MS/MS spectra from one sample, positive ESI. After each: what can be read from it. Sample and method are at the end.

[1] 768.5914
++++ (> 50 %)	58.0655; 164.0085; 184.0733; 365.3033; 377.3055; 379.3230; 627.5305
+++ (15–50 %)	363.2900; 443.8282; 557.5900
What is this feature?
Fragments: 377.3055 C24H41O3+, 184.0733 C5H15NO4P+. Lipid: PC O-36:4 (C44H82NO7P, [M+H]+).

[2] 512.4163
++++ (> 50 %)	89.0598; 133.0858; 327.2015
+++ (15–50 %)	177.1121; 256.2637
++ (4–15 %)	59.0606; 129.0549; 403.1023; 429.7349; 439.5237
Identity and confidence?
Likely formula C26H54O8 ([M+NH4]+, ion C26H58NO8+). Class: Organooxygen compounds. Estimated probability 0.94.
Ranked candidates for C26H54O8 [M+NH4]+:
- 0.30 Dodecylheptaglycol, CCCCCCCCCCCCOCCOCCOCCOCCOCCOCCOCCO
- 0.05 CCCCCCCCCCC(C)OCCOCCOCCOCCOCCOCCOCCO (in silico)
- 0.65 other

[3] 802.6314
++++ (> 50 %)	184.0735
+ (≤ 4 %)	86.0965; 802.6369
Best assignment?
Likely formula C45H88NO8P ([M+H]+, ion C45H89NO8P+). Class: Glycerophospholipids. Estimated probability 0.96.

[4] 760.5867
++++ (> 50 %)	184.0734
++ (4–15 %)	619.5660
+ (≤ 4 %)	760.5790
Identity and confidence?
Fragment formulas: 619.5660 C40H75O4+, 184.0734 C5H15NO4P+. Composition C42H83NO8P+; not identified further. Estimated probability 0.99.

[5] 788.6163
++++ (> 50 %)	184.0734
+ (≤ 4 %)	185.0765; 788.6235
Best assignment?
Likely formula C44H86NO8P ([M+H]+, ion C44H87NO8P+). Class: Glycerophospholipids. Estimated probability 0.99.

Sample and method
Organism: Homo sapiens
Acquired on: Thermo Q Exactive Orbitrap
Preparation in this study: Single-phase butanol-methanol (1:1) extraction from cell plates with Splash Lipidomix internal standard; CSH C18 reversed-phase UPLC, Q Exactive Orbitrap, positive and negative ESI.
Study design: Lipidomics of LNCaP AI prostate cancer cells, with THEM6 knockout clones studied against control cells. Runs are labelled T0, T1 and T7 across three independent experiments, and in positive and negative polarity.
Sample metadata: strain: LNCaP AI; extract: butanol-methanol (1:1); material: LNCaP AI cells; method: positive polarity, reversed-phase C18
Study: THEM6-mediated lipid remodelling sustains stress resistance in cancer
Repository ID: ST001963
